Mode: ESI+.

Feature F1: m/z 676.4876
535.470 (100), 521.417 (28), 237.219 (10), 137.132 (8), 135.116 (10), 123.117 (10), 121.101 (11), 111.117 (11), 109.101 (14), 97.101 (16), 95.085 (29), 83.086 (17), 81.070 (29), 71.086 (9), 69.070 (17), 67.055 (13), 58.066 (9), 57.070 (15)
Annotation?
Ion formula C36H71NO8P+; adduct and structure open. Class: Glycerophospholipids. (p = 1.00). Elutes at 18.9 min.
Peaks:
  m/z 57.070 C4H9+
  m/z 58.066 C3H8N+
  m/z 67.055 C5H7+
  m/z 69.070 C5H9+
  m/z 71.086 C5H11+
  m/z 81.070 C6H9+
  m/z 83.086 C6H11+
  m/z 95.085 C7H11+
  m/z 97.101 C7H13+
  m/z 109.101 C8H13+
  m/z 111.117 C8H15+
  m/z 121.101 C9H13+
  m/z 123.117 C9H15+
  m/z 135.116 C10H15+
  m/z 137.132 C10H17+
  m/z 521.417 C32H57O5+
  m/z 535.470 C34H63O4+

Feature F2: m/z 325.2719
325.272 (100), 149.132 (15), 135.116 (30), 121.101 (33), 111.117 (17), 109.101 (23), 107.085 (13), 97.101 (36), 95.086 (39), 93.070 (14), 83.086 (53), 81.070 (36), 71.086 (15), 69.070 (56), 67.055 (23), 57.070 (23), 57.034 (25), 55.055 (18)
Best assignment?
Likely formula C20H38O4 ([M+H-H2O]+, ion C20H37O3+). Class: Glycerolipids. (p = 0.91). Elutes at 18.9 min.
Peaks:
  m/z 55.055 C4H7+
  m/z 57.034 C3H5O+
  m/z 57.070 C4H9+
  m/z 67.055 C5H7+
  m/z 69.070 C5H9+
  m/z 71.086 C5H11+
  m/z 81.070 C6H9+
  m/z 83.086 C6H11+
  m/z 93.070 C7H9+
  m/z 95.086 C7H11+
  m/z 97.101 C7H13+
  m/z 107.085 C8H11+
  m/z 109.101 C8H13+
  m/z 111.117 C8H15+
  m/z 121.101 C9H13+
  m/z 135.116 C10H15+
  m/z 149.132 C11H17+
  m/z 325.272 C20H37O3+ (precursor)

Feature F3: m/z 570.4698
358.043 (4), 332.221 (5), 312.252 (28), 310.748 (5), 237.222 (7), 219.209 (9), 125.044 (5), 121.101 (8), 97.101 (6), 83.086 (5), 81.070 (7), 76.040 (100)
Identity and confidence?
Ion formula C33H64NO6+; adduct and structure open. Class: Carboxylic acids and derivatives. (p = 0.94). Elutes at 18.9 min.
Peaks:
  m/z 76.040 C2H6NO2+
  m/z 81.070 C6H9+
  m/z 83.086 C6H11+
  m/z 97.101 C7H13+
  m/z 121.101 C9H13+
  m/z 125.044 C3H9O5+
  m/z 237.222 C16H29O+
  m/z 312.252 C18H34NO3+

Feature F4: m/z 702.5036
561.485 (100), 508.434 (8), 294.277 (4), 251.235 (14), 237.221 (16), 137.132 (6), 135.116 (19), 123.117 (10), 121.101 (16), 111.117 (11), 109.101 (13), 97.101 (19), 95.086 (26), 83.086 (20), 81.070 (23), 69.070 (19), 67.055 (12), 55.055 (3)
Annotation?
[M+H]+ of PE 33:2, C38H72NO8P (rule-based lipid annotation). Elutes at 19.0 min.
Peaks:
  m/z 67.055 C5H7+
  m/z 69.070 C5H9+
  m/z 81.070 C6H9+
  m/z 83.086 C6H11+
  m/z 95.086 C7H11+
  m/z 97.101 C7H13+
  m/z 109.101 C8H13+
  m/z 111.117 C8H15+
  m/z 121.101 C9H13+
  m/z 123.117 C9H15+
  m/z 135.116 C10H15+
  m/z 137.132 C10H17+
  m/z 237.221 C16H29O+
  m/z 251.235 C17H31O+
  m/z 508.434 C31H58NO4+
  m/z 561.485 C36H65O4+

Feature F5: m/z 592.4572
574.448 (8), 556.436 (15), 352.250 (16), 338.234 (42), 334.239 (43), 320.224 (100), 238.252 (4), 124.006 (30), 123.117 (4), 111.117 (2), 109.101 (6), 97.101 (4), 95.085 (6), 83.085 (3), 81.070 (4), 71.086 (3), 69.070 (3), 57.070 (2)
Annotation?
Likely formula C32H65NO6S ([M+H]+, ion C32H66NO6S+). Class: Fatty Acyls. (p = 0.91). Elutes at 19.0 min.
Candidates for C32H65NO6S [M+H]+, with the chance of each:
  CCCCCCCCCCCCCCC(O)C(=O)NC(CS(=O)(=O)O)C(O)CCCCCCCCCCCCC 0.10
  none of these 0.90
Peaks:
  m/z 95.085 C7H11+
  m/z 97.101 C7H13+
  m/z 109.101 C8H13+
  m/z 124.006 C2H6NO3S+
  m/z 320.224 C16H34NO3S+
  m/z 334.239 C17H36NO3S+
  m/z 338.234 C16H36NO4S+
  m/z 352.250 C17H38NO4S+
  m/z 556.436 C32H62NO4S+
  m/z 574.448 C32H64NO5S+

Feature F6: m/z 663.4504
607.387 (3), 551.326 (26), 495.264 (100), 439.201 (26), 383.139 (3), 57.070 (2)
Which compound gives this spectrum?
[M+H]+, C42H63O4P, CC(C)(C)c1ccc(OP(=O)(Oc2ccc(C(C)(C)C)cc2C(C)(C)C)Oc2ccc(C(C)(C)C)cc2C(C)(C)C)c(C(C)(C)C)c1, Tris(2,4-di-tert-butylphenyl)phosphate [level 2]. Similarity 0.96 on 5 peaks. Elutes at 19.0 min.
Peaks:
  m/z 383.139 C22H24O4P+
  m/z 439.201 C26H32O4P+
  m/z 495.264 C30H40O4P+
  m/z 551.326 C34H48O4P+
  m/z 607.387 C38H56O4P+

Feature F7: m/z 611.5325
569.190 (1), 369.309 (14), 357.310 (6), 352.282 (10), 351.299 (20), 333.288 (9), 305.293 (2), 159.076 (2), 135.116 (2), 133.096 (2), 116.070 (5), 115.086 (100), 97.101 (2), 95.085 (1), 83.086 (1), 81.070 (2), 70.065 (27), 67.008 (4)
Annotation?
Level 3: related to the [M+H]+ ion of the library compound, CCCCCCCCCCCCCCC(=O)OC(CCCCCCC)CCCCCCC(=O)NC(CCCN)C(=O)O, with +CH2 (+14.0157 Da). Ion C36H71N2O5+, neutral C36H70N2O5. Likely change: one more CH2 (methylated form or homolog). The scaffold is a hypothesis. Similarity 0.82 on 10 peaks. Elutes at 19.0 min.
Peaks:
  m/z 70.065 C4H8N+
  m/z 115.086 C5H11N2O+
  m/z 116.070 C5H10NO2+
  m/z 159.076 C6H11N2O3+
  m/z 333.288 C21H37N2O+
  m/z 351.299 C21H39N2O2+
  m/z 357.310 C20H41N2O3+

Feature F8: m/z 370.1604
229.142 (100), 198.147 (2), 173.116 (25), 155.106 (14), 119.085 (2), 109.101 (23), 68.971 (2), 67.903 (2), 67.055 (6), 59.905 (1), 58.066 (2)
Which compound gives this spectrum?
Ion formula C14H29NO8P+; adduct and structure open. Class: Glycerophospholipids. (p = 0.99). Elutes at 19.0 min.
Peaks:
  m/z 67.055 C5H7+
  m/z 109.101 C8H13+
  m/z 155.106 C9H15O2+
  m/z 173.116 C9H17O3+
  m/z 229.142 C12H21O4+

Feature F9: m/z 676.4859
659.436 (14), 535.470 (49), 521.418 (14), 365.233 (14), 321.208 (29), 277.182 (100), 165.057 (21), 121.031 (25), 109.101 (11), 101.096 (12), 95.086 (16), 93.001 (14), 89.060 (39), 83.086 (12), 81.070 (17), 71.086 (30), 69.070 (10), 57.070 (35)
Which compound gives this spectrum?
Fragments are those of a phosphatidylethanolamine. Mass fits PE 31:1, C36H70NO8P, as [M+H]+. Only the total of carbons and double bonds is known. Elutes at 19.0 min.
Peaks:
  m/z 57.070 C4H9+
  m/z 69.070 C5H9+
  m/z 71.086 C5H11+
  m/z 81.070 C6H9+
  m/z 83.086 C6H11+
  m/z 95.086 C7H11+
  m/z 101.096 C6H13O+
  m/z 109.101 C8H13+
  m/z 165.057 C12H7N+•
  m/z 277.182 C20H23N+•
  m/z 321.208 C22H27NO+•
  m/z 365.233 C21H33O5+
  m/z 521.418 C32H57O5+
  m/z 535.470 C34H63O4+

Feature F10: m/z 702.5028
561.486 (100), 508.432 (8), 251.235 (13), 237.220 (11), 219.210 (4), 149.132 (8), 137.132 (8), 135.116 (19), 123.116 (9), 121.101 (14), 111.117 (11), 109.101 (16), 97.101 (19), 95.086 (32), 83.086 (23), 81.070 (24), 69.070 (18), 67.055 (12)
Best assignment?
Lipid: PE 33:2 (C38H72NO8P, [M+H]+). Only the total of carbons and double bonds is known. Elutes at 19.1 min.
Peaks:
  m/z 67.055 C5H7+
  m/z 69.070 C5H9+
  m/z 81.070 C6H9+
  m/z 83.086 C6H11+
  m/z 95.086 C7H11+
  m/z 97.101 C7H13+
  m/z 109.101 C8H13+
  m/z 111.117 C8H15+
  m/z 121.101 C9H13+
  m/z 123.116 C9H15+
  m/z 135.116 C10H15+
  m/z 137.132 C10H17+
  m/z 149.132 C11H17+
  m/z 237.220 C16H29O+
  m/z 561.486 C36H65O4+

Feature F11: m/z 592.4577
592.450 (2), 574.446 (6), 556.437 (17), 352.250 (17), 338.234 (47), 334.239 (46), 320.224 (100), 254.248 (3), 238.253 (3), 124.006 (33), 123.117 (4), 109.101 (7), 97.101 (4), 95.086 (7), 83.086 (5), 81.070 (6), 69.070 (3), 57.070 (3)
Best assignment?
Likely formula C32H65NO6S ([M+H]+, ion C32H66NO6S+). (p = 0.91). Elutes at 19.2 min.
Candidates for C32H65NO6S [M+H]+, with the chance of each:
  CC(C)CCCCCCCCCCCC(O)C(CS(=O)(=O)O)NC(=O)C(O)CCCCCCCCCCC(C)C 0.23
  CCCCCCCCCCCCCCC(O)C(CS(=O)(=O)O)NC(=O)C(O)CCCCCCCCCCCCC 0.03
  none of these 0.74
Peaks:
  m/z 81.070 C6H9+
  m/z 83.086 C6H11+
  m/z 95.086 C7H11+
  m/z 97.101 C7H13+
  m/z 109.101 C8H13+
  m/z 123.117 C9H15+
  m/z 124.006 C2H6NO3S+
  m/z 320.224 C16H34NO3S+
  m/z 334.239 C17H36NO3S+
  m/z 338.234 C16H36NO4S+
  m/z 352.250 C17H38NO4S+
  m/z 556.437 C32H62NO4S+
  m/z 574.446 C32H64NO5S+

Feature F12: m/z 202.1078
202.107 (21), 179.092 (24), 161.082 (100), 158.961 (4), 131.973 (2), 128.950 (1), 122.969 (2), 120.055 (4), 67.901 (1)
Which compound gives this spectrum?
Ion formula C10H12N5+; adduct and structure open. (p = 0.99). Elutes at 19.2 min.
Peaks:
  m/z 120.055 C6H6N3+
  m/z 161.082 C8H9N4+
  m/z 202.107 C10H12N5+ (precursor)

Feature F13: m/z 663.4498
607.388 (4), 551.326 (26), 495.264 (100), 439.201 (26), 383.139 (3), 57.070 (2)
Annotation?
Putatively Tris(2,4-di-tert-butylphenyl)phosphate (C42H63O4P, [M+H]+): CC(C)(C)c1ccc(OP(=O)(Oc2ccc(C(C)(C)C)cc2C(C)(C)C)Oc2ccc(C(C)(C)C)cc2C(C)(C)C)c(C(C)(C)C)c1. Compound class: Organic acids and derivatives / Organic phosphoric acids and derivatives. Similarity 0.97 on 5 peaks. Elutes at 19.2 min.
Peaks:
  m/z 383.139 C22H24O4P+
  m/z 439.201 C26H32O4P+
  m/z 495.264 C30H40O4P+
  m/z 551.326 C34H48O4P+
  m/z 607.388 C38H56O4P+

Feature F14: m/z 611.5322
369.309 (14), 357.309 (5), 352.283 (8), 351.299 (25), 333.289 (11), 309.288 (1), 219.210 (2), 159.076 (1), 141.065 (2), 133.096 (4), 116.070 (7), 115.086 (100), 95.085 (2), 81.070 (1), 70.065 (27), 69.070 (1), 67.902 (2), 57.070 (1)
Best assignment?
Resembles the [M+H]+ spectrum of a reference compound (CCCCCCCCCCCCCCC(=O)OC(CCCCCCC)CCCCCCC(=O)NC(CCCN)C(=O)O, m/z 597.5201); the precursor differs by +CH2. So [M+H]+ of C36H70N2O5. Most simply one more CH2 (methylated form or homolog), position undetermined. Treat the relationship as a lead only. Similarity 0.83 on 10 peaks. Elutes at 19.2 min.
Peaks:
  m/z 70.065 C4H8N+
  m/z 115.086 C5H11N2O+
  m/z 116.070 C5H10NO2+
  m/z 133.096 C5H13N2O2+
  m/z 141.065 C6H9N2O2+
  m/z 159.076 C6H11N2O3+
  m/z 333.289 C21H37N2O+
  m/z 351.299 C21H39N2O2+
  m/z 352.283 C21H38NO3+
  m/z 357.309 C20H41N2O3+

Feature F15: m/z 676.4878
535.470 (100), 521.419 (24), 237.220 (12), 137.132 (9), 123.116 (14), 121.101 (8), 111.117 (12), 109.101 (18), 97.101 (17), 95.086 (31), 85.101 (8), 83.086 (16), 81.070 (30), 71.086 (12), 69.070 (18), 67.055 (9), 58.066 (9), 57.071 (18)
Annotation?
PE 31:1, C36H70NO8P, [M+H]+; phosphatidylethanolamine by its class-specific fragments. Elutes at 19.2 min.
Peaks:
  m/z 57.071 C4H9+
  m/z 58.066 C3H8N+
  m/z 67.055 C5H7+
  m/z 69.070 C5H9+
  m/z 71.086 C5H11+
  m/z 81.070 C6H9+
  m/z 83.086 C6H11+
  m/z 85.101 C6H13+
  m/z 95.086 C7H11+
  m/z 97.101 C7H13+
  m/z 109.101 C8H13+
  m/z 111.117 C8H15+
  m/z 121.101 C9H13+
  m/z 123.116 C9H15+
  m/z 137.132 C10H17+
  m/z 237.220 C16H29O+
  m/z 521.419 C32H57O5+
  m/z 535.470 C34H63O4+

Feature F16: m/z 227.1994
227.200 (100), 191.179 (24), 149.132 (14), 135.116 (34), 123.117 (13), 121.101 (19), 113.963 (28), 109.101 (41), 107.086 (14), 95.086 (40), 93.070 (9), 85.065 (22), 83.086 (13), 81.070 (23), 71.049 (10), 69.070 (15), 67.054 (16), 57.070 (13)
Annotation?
Likely formula C14H26O2 ([M+H]+, ion C14H27O2+). (p = 0.89). Elutes at 19.3 min.
Candidates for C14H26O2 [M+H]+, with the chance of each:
  14-hydroxytetradec-9-en-2-one, CC(=O)CCCCCCC=CCCCCO 0.25
  tetradecane-2,13-dione, CC(=O)CCCCCCCCCCC(C)=O 0.03
  none of these 0.72
Peaks:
  m/z 57.070 C4H9+
  m/z 67.054 C5H7+
  m/z 69.070 C5H9+
  m/z 71.049 C4H7O+
  m/z 81.070 C6H9+
  m/z 83.086 C6H11+
  m/z 85.065 C5H9O+
  m/z 93.070 C7H9+
  m/z 95.086 C7H11+
  m/z 107.086 C8H11+
  m/z 109.101 C8H13+
  m/z 121.101 C9H13+
  m/z 123.117 C9H15+
  m/z 149.132 C11H17+
  m/z 191.179 C14H23+
  m/z 227.200 C14H27O2+ (precursor)

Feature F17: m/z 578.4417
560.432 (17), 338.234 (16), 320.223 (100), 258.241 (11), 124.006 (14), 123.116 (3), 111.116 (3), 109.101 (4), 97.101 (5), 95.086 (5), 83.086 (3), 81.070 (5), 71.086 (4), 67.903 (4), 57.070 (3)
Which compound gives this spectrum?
Likely formula C31H63NO6S ([M+H]+, ion C31H64NO6S+). Class: Fatty Acyls. (p = 0.97). Elutes at 19.3 min.
Candidates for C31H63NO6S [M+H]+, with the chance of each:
  CCCCCCCCCCCCCC(O)C(=O)NC(CS(=O)(=O)O)C(O)CCCCCCCCCCCCC 0.12
  CC(C)CCCCCCCCCCC(O)C(=O)NC(CS(=O)(=O)O)C(O)CCCCCCCCCCC(C)C (in silico) 0.08
  none of these 0.80
Peaks:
  m/z 81.070 C6H9+
  m/z 95.086 C7H11+
  m/z 97.101 C7H13+
  m/z 124.006 C2H6NO3S+
  m/z 258.241 C15H32NO2+
  m/z 320.223 C16H34NO3S+
  m/z 338.234 C16H36NO4S+
  m/z 560.432 C31H62NO5S+

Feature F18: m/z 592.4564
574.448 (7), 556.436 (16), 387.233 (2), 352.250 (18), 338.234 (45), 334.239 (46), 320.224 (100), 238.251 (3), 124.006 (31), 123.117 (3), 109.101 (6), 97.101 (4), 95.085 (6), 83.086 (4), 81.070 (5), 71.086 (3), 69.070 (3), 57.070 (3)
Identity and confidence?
Likely formula C32H65NO6S ([M+H]+, ion C32H66NO6S+). (p = 0.91). Elutes at 19.3 min.
Candidates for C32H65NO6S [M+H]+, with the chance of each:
  CC(C)CCCCCCCCCCCC(O)C(CS(=O)(=O)O)NC(=O)C(O)CCCCCCCCCCC(C)C 0.23
  CCCCCCCCCCCCCCC(O)C(CS(=O)(=O)O)NC(=O)C(O)CCCCCCCCCCCCC 0.03
  none of these 0.74
Peaks:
  m/z 81.070 C6H9+
  m/z 95.085 C7H11+
  m/z 109.101 C8H13+
  m/z 124.006 C2H6NO3S+
  m/z 320.224 C16H34NO3S+
  m/z 334.239 C17H36NO3S+
  m/z 338.234 C16H36NO4S+
  m/z 352.250 C17H38NO4S+
  m/z 556.436 C32H62NO4S+
  m/z 574.448 C32H64NO5S+

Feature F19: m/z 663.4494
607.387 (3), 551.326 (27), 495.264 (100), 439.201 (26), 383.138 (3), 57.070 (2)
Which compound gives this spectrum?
[M+H]+ of Tris(2,4-di-tert-butylphenyl)phosphate (C42H63O4P); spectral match. CC(C)(C)c1ccc(OP(=O)(Oc2ccc(C(C)(C)C)cc2C(C)(C)C)Oc2ccc(C(C)(C)C)cc2C(C)(C)C)c(C(C)(C)C)c1. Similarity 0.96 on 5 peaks. Elutes at 19.4 min.
Peaks:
  m/z 439.201 C26H32O4P+
  m/z 495.264 C30H40O4P+
  m/z 551.326 C34H48O4P+

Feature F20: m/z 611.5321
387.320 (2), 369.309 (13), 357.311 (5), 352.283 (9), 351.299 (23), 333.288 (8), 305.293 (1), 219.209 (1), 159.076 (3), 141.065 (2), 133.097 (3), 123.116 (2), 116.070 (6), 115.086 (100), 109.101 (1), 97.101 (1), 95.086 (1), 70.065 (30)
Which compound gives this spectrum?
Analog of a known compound (CCCCCCCCCCCCCCC(=O)OC(CCCCCCC)CCCCCCC(=O)NC(CCCN)C(=O)O); mass difference +14.0157, +CH2. So [M+H]+ of C36H70N2O5. Most simply one more CH2 (methylated form or homolog), position undetermined. The formula is firmer than the structure. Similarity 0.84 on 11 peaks. Elutes at 19.4 min.
Peaks:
  m/z 70.065 C4H8N+
  m/z 115.086 C5H11N2O+
  m/z 116.070 C5H10NO2+
  m/z 133.097 C5H13N2O2+
  m/z 141.065 C6H9N2O2+
  m/z 159.076 C6H11N2O3+
  m/z 351.299 C21H39N2O2+
  m/z 352.283 C21H38NO3+
  m/z 357.311 C20H41N2O3+
  m/z 369.309 C21H41N2O3+

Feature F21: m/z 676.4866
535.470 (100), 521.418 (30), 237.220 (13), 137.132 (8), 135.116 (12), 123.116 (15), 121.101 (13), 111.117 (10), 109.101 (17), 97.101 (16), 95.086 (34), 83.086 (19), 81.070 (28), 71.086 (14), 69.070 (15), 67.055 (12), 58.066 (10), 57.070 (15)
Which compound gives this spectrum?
Ion formula C36H71NO8P+; adduct and structure open. (p = 0.95). Elutes at 19.4 min.
Peaks:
  m/z 57.070 C4H9+
  m/z 58.066 C3H8N+
  m/z 67.055 C5H7+
  m/z 69.070 C5H9+
  m/z 71.086 C5H11+
  m/z 81.070 C6H9+
  m/z 83.086 C6H11+
  m/z 95.086 C7H11+
  m/z 97.101 C7H13+
  m/z 109.101 C8H13+
  m/z 111.117 C8H15+
  m/z 121.101 C9H13+
  m/z 123.116 C9H15+
  m/z 135.116 C10H15+
  m/z 137.132 C10H17+
  m/z 237.220 C16H29O+
  m/z 521.418 C32H57O5+
  m/z 535.470 C34H63O4+

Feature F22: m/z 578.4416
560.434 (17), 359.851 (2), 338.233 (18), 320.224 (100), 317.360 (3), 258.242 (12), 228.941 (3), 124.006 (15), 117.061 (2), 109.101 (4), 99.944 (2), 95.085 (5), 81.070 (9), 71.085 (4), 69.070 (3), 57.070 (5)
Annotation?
Likely formula C31H63NO6S ([M+H]+, ion C31H64NO6S+). Class: Fatty Acyls. (p = 0.96). Elutes at 19.5 min.
Candidates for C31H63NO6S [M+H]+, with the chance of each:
  CCCCCCCCCCCCCC(O)C(=O)NC(CS(=O)(=O)O)C(O)CCCCCCCCCCCCC 0.12
  CC(C)CCCCCCCCCCC(O)C(=O)NC(CS(=O)(=O)O)C(O)CCCCCCCCCCC(C)C (in silico) 0.08
  none of these 0.80
Peaks:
  m/z 57.070 C4H9+
  m/z 81.070 C6H9+
  m/z 95.085 C7H11+
  m/z 109.101 C8H13+
  m/z 124.006 C2H6NO3S+
  m/z 258.242 C15H32NO2+
  m/z 320.224 C16H34NO3S+
  m/z 560.434 C31H62NO5S+

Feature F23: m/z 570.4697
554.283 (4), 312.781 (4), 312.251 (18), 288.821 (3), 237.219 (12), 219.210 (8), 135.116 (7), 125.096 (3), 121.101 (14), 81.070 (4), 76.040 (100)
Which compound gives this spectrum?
Ion formula C33H64NO6+; adduct and structure open. (p = 0.94). Elutes at 19.5 min.
Peaks:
  m/z 76.040 C2H6NO2+
  m/z 121.101 C9H13+
  m/z 135.116 C10H15+
  m/z 219.210 C16H27+
  m/z 312.251 C18H34NO3+

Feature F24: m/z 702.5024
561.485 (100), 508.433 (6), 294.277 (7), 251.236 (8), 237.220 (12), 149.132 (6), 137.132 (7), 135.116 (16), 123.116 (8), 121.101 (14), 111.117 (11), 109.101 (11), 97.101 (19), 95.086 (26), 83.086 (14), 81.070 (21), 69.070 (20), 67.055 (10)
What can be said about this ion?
Lipid: PE 33:2 (C38H72NO8P, [M+H]+). Only the total of carbons and double bonds is known. Elutes at 19.5 min.
Peaks:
  m/z 67.055 C5H7+
  m/z 69.070 C5H9+
  m/z 81.070 C6H9+
  m/z 83.086 C6H11+
  m/z 95.086 C7H11+
  m/z 97.101 C7H13+
  m/z 109.101 C8H13+
  m/z 111.117 C8H15+
  m/z 121.101 C9H13+
  m/z 123.116 C9H15+
  m/z 135.116 C10H15+
  m/z 137.132 C10H17+
  m/z 149.132 C11H17+
  m/z 237.220 C16H29O+
  m/z 251.236 C17H31O+
  m/z 508.433 C31H58NO4+
  m/z 561.485 C36H65O4+

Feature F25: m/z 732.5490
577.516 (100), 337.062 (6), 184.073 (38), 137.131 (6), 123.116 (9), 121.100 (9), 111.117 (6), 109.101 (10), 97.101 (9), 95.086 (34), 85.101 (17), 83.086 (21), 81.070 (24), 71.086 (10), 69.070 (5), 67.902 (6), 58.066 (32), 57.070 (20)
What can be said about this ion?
Likely formula C40H78NO8P ([M+H]+, ion C40H79NO8P+). Class: Glycerophospholipids. (p = 0.98). Elutes at 19.5 min.
Candidates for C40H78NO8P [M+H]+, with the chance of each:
  PE-NMe(18:0/16:1(9Z)), CCCCCCC=CCCCCCCCC(=O)OC(COC(=O)CCCCCCCCCCCCCCCCC)COP(=O)(O)OCCNC 0.19
  PE-NMe(16:1(9Z)/18:0), CCCCCCC=CCCCCCCCC(=O)OCC(COP(=O)(O)OCCNC)OC(=O)CCCCCCCCCCCCCCCCC 0.16
  none of these 0.65
Peaks:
  m/z 57.070 C4H9+
  m/z 58.066 C3H8N+
  m/z 69.070 C5H9+
  m/z 71.086 C5H11+
  m/z 81.070 C6H9+
  m/z 83.086 C6H11+
  m/z 85.101 C6H13+
  m/z 95.086 C7H11+
  m/z 97.101 C7H13+
  m/z 109.101 C8H13+
  m/z 111.117 C8H15+
  m/z 121.100 C9H13+
  m/z 123.116 C9H15+
  m/z 137.131 C10H17+
  m/z 184.073 C5H15NO4P+
  m/z 577.516 C37H69O4+

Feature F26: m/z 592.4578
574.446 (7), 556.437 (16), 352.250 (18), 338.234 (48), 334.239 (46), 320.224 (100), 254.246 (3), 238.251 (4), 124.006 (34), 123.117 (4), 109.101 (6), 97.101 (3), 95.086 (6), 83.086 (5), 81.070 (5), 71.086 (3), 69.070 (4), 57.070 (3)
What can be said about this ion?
Likely formula C32H65NO6S ([M+H]+, ion C32H66NO6S+). (p = 0.91). Elutes at 19.5 min.
Candidates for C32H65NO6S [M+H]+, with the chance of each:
  CC(C)CCCCCCCCCCCC(O)C(CS(=O)(=O)O)NC(=O)C(O)CCCCCCCCCCC(C)C 0.23
  CCCCCCCCCCCCCCC(O)C(CS(=O)(=O)O)NC(=O)C(O)CCCCCCCCCCCCC 0.03
  none of these 0.74
Peaks:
  m/z 81.070 C6H9+
  m/z 83.086 C6H11+
  m/z 95.086 C7H11+
  m/z 109.101 C8H13+
  m/z 123.117 C9H15+
  m/z 124.006 C2H6NO3S+
  m/z 320.224 C16H34NO3S+
  m/z 334.239 C17H36NO3S+
  m/z 338.234 C16H36NO4S+
  m/z 352.250 C17H38NO4S+
  m/z 556.437 C32H62NO4S+
  m/z 574.446 C32H64NO5S+

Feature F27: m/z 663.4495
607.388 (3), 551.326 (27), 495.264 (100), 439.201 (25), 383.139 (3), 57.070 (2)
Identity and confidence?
Tris(2,4-di-tert-butylphenyl)phosphate, C42H63O4P, [M+H]+, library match (level 2). SMILES CC(C)(C)c1ccc(OP(=O)(Oc2ccc(C(C)(C)C)cc2C(C)(C)C)Oc2ccc(C(C)(C)C)cc2C(C)(C)C)c(C(C)(C)C)c1. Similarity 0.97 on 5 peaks. Elutes at 19.5 min.
Peaks:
  m/z 383.139 C22H24O4P+
  m/z 439.201 C26H32O4P+
  m/z 495.264 C30H40O4P+
  m/z 551.326 C34H48O4P+
  m/z 607.388 C38H56O4P+

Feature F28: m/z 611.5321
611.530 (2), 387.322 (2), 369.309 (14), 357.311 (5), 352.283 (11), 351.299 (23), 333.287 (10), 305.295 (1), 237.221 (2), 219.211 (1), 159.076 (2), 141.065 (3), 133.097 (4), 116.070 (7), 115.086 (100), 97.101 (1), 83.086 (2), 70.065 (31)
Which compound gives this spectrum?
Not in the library, but it fragments like a known compound (CCCCCCCCCCCCCCC(=O)OC(CCCCCCC)CCCCCCC(=O)NC(CCCN)C(=O)O) offset by +14.0157 = +CH2. Ion C36H71N2O5+, neutral C36H70N2O5. Suggests one more CH2 (methylated form or homolog). The scaffold is a hypothesis. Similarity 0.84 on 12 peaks. Elutes at 19.5 min.
Peaks:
  m/z 70.065 C4H8N+
  m/z 115.086 C5H11N2O+
  m/z 116.070 C5H10NO2+
  m/z 133.097 C5H13N2O2+
  m/z 141.065 C6H9N2O2+
  m/z 159.076 C6H11N2O3+
  m/z 237.221 C16H29O+
  m/z 351.299 C21H39N2O2+
  m/z 352.283 C21H38NO3+
  m/z 357.311 C20H41N2O3+
  m/z 369.309 C21H41N2O3+
  m/z 611.530 C36H71N2O5+ (precursor)

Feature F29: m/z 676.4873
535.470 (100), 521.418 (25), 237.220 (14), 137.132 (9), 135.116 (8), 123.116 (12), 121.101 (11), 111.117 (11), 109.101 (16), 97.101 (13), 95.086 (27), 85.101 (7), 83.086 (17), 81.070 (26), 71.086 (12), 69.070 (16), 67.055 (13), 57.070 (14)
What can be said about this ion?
Lipid: PE 31:1 (C36H70NO8P, [M+H]+). Elutes at 19.6 min.
Peaks:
  m/z 57.070 C4H9+
  m/z 67.055 C5H7+
  m/z 69.070 C5H9+
  m/z 71.086 C5H11+
  m/z 81.070 C6H9+
  m/z 83.086 C6H11+
  m/z 85.101 C6H13+
  m/z 95.086 C7H11+
  m/z 97.101 C7H13+
  m/z 109.101 C8H13+
  m/z 111.117 C8H15+
  m/z 121.101 C9H13+
  m/z 123.116 C9H15+
  m/z 135.116 C10H15+
  m/z 137.132 C10H17+
  m/z 237.220 C16H29O+
  m/z 521.418 C32H57O5+
  m/z 535.470 C34H63O4+

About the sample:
Organism: Pseudoalteromonas denitrificans
MS platform: Q Exactive Plus
Preparation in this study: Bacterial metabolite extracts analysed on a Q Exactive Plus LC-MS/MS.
Material: bacterial metabolite extract
Setting: Wadden Sea isolate
Study: microbeMASST submission MPI Bremen
